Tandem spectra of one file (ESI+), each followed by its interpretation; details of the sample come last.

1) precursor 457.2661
  55.054   371
  70.065   8975 C4H8N+
  71.068   381
  72.080   2961 C4H10N+
  84.044   828 C4H6NO+
  84.080   1024 C5H10N+
  86.096   3142 C5H12N+
  110.071   891 C5H8N3+
  129.102   1053 C6H13N2O+
  185.165   1703 C10H21N2O+
  213.160   507 C11H21N2O2+
  229.156   831 C11H21N2O3+
  245.114   10000 C10H17N2O5+
  246.118   723
-> Composition C21H37N4O7+; not identified further. Class: Polypeptides. (p = 0.99). Elutes at 406 s.

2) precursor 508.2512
  69.069   258
  70.065   626 C4H8N+
  83.060   427 C4H7N2+
  84.044   424 C4H6NO+
  86.096   2798 C5H12N+
  93.045   265
  110.071   10000 C5H8N3+
  111.075   450
  209.104   436 C9H13N4O2+
  227.114   5112 C9H15N4O3+
  228.117   620
  391.210   866
  419.205   597
  508.251   2949 precursor
-> Ion C22H34N7O7+, likely [M+H]+ of C22H33N7O7; structure open. Class: Polypeptides. (p = 0.95). Elutes at 403 s.
Chance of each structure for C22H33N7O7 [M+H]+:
  21% CCC(C)C(NC(=O)CNC(=O)C1CCC(=O)N1)C(=O)NC(Cc1cnc[nH]1)C(=O)NC(C)C(=O)O (in silico)
  79% something else

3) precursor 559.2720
  70.065   5303 C4H8N+
  72.080   961 C4H10N+
  74.060   422 C3H8NO+
  84.044   1216 C4H6NO+
  86.096   3967 C5H12N+
  87.099   441
  110.072   504 C5H8N3+
  129.066   381
  129.103   412 C6H13N2O+
  130.050   1010 C5H8NO3+
  147.077   1135 C5H11N2O3+
  244.130   10000 C10H18N3O4+
  245.133   577
  249.072   360
-> Composition C23H39N6O10+; not identified further. Class: Polypeptides. (p = 0.98). Elutes at 392 s.

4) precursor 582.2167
  70.029   920 C3H4NO+
  70.065   10000 C4H8N+
  84.044   1664 C4H6NO+
  86.097   1042 C5H12N+
  129.103   1300
  134.071   958 C7H8N3+
  167.082   9595 C8H11N2O2+
  195.077   2517 C9H11N2O3+
  227.103   1214 C10H15N2O4+
  324.119   1248 C14H18N3O6+
  344.183   1927
  441.198   1097 C19H29N4O8+ (C2H8NO4P lost)
  484.240   5732 C21H34N5O8+ (H3PO4 lost)
  485.242   1166
-> Ion C21H37N5O12P+, likely [M+H]+ of C21H36N5O12P; structure open. (p = 0.95). Elutes at 379 s.

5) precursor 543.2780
  70.065   10000 C4H8N+
  84.044   2190 C4H6NO+
  86.096   2769 C5H12N+
  101.071   618 C4H9N2O+
  125.072   706
  130.050   1179 C5H8NO3+
  147.077   948 C5H11N2O3+
  159.092   1902 C10H11N2+
  226.120   2007 C10H16N3O3+
  244.130   4399 C10H18N3O4+
  256.146   1039
  284.138   852
  373.172   2830 C15H25N4O7+ (C8H14N2O2 lost)
  374.175   668
-> Ion C23H39N6O9+, likely [M+H]+ of C23H38N6O9; structure open. (p = 0.94). Elutes at 399 s.
Chance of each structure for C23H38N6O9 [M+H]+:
  10% CCC(C)C(NC(=O)CN)C(=O)N1CCCC1C(=O)NC(CCC(N)=O)C(=O)NC(CCC(=O)O)C(=O)O (in silico)
  7% CC(C)CC(NC(=O)CN)C(=O)N1CCCC1C(=O)NC(CCC(N)=O)C(=O)NC(CCC(=O)O)C(=O)O (in silico)
  83% something else

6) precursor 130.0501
  67.054   717
  74.022   974
  76.031   1031
  78.995   945
  84.044   10000 C4H6NO+ (CH2O2 lost)
  105.044   1519
  130.051   1146 precursor
-> Composition C5H8NO3+; not identified further. May be an in-source fragment. (p = 1.00). Elutes at 374 s.

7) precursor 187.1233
  77.038   413 C6H5+ (C6H10N2 lost)
  86.097   215
  91.055   989 C7H7+ (C5H8N2 lost)
  117.058   902 C8H7N+•
  118.065   392 C8H8N+ (C4H7N lost)
  128.050   627 C9H6N+ (C3H9N lost)
  130.066   215 C9H8N+ (C3H7N lost)
  143.061   272 C9H7N2+ (C3H8 lost)
  143.073   388 C10H9N+•
  144.069   1199 C9H8N2+•
  145.076   1290 C9H9N2+ (C3H6 lost)
  158.083   456
  170.097   597 C12H12N+ (NH3 lost)
  187.123   10000 precursor
-> Ion C12H15N2+, likely [M+H]+ of C12H14N2; structure open. (p = 0.83). Elutes at 385 s.

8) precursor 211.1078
  56.050   1664 C3H6N+ (C7H9NO3 lost)
  60.056   1377
  70.065   8892 C4H8N+ (C6H7NO3 lost)
  71.068   1484
  84.081   10000 C5H10N+ (C5H5NO3 lost)
  85.039   2683
  86.097   3721 C5H12N+ (C5H3NO3 lost)
  103.055   1180 C8H7+ (C2H8N2O3 lost)
  111.054   894
  113.036   1377
  113.107   2791 C6H13N2+ (C4H2O3 lost)
  120.081   2057 C8H10N+ (C2H5NO3 lost)
  141.103   3542 C7H13N2O+ (C3H2O2 lost)
  171.118   912
-> Composition C10H15N2O3+; not identified further. (p = 0.99). Elutes at 371 s.

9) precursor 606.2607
  74.060   6260 C3H8NO+
  84.044   10000 C4H6NO+
  86.096   3262 C5H12N+
  102.055   6602 C4H8NO2+
  130.051   1726 C5H8NO3+
  132.102   1786 C6H14NO2+
  140.071   3040 C7H10NO2+
  203.103   4856 C8H15N2O4+
  217.082   6460 C8H13N2O5+
  231.098   4790 C9H15N2O5+
  243.134   1639 C11H19N2O4+
  245.077   8970 C9H13N2O6+
  376.172   2817 C15H26N3O8+
  475.167   1550 C18H27N4O11+ (C6H13NO2 lost)
-> Ion C24H40N5O13+, likely [M+H]+ of C24H39N5O13; structure open. (p = 0.93). Elutes at 395 s.

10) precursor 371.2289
  56.049   1039 C3H6N+
  70.065   4976 C4H8N+
  72.080   739 C4H10N+
  84.044   3535 C4H6NO+
  84.081   8145 C5H10N+
  86.096   2469 C5H12N+
  110.071   1836 C5H8N3+
  129.102   10000 C6H13N2O+
  130.107   626
  147.076   786 C5H11N2O3+
  155.083   859
  222.124   615 C11H16N3O2+ (C6H15NO3 lost)
  240.134   2238 C11H18N3O3+ (C6H13NO2 lost)
  258.145   652 C11H20N3O4+ (C6H11NO lost)
-> Composition C17H31N4O5+; not identified further. (p = 1.00). Elutes at 404 s.
Chance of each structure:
  6% Glu-Lys-Leu, CC(C)CC(NC(=O)C(CCCCN)NC(=O)C(N)CCC(=O)O)C(=O)O as [M+H-H2O]+
  4% CC(C)CC(NC(=O)C(CCCCN)NC(=O)C1CCC(=O)N1)C(=O)O as [M+H]+ (in silico)
  4% Glu-Lys-Ile, CCC(C)C(NC(=O)C(CCCCN)NC(=O)C(N)CCC(=O)O)C(=O)O as [M+H-H2O]+
  86% something else

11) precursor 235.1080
  60.044   2417 C2H6NO+ (C10H9NO2 lost)
  70.065   2167 C4H8N+ (C8H7NO3 lost)
  84.081   1122 C5H10N+ (C7H5NO3 lost)
  86.096   1907
  91.054   1598 C7H7+ (C5H8N2O3 lost)
  103.054   1810 C8H7+ (C4H8N2O3 lost)
  120.081   10000 C8H10N+ (C4H5NO3 lost)
  121.085   579
  130.088   390
  144.082   602
  160.076   372
  162.092   941 C10H12NO+ (C2H3NO2 lost)
  189.102   388
  207.114   556 C11H15N2O2+ (CO lost)
-> Ion C12H15N2O3+, likely [M+H]+ of C12H14N2O3; structure open. Class: Carboxylic acids and derivatives. (p = 0.99). Elutes at 382 s.
Chance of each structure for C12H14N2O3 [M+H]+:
  38% CYCLO(-PHE-SER), O=C1NC(Cc2ccccc2)C(=O)NC1CO
  62% something else

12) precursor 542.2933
  70.065   1903 C4H8N+
  84.044   651 C4H6NO+
  86.096   1129 C5H12N+
  101.071   352
  113.071   307
  130.050   307
  141.066   284
  147.077   828 C5H11N2O3+
  168.077   287
  169.134   296
  186.088   1250 C7H12N3O3+
  244.130   10000 C10H18N3O4+
  245.133   1024
  299.172   919 C13H23N4O4+
-> Ion C23H40N7O8+, likely [M+H]+ of C23H39N7O8; structure open. Class: Polypeptides. (p = 0.98). Elutes at 393 s.
Chance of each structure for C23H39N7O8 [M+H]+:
  10% CC(C)CC(NC(=O)CNC(=O)C(N)CCC(N)=O)C(=O)N1CCCC1C(=O)NC(CCC(N)=O)C(=O)O (in silico)
  3% CCC(C)C(NC(=O)CNC(=O)C(N)CCC(N)=O)C(=O)N1CCCC1C(=O)NC(CCC(N)=O)C(=O)O (in silico)
  87% something else

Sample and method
Organism: Pseudomonas aeruginosa
Instrument: timsTOF Pro
Material: bacterial cell pellet
Time: grown to OD600 about 2
Extract: methanol
Method: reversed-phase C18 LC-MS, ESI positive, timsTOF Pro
Medium: LB medium
Strain: isolate F2030
Project: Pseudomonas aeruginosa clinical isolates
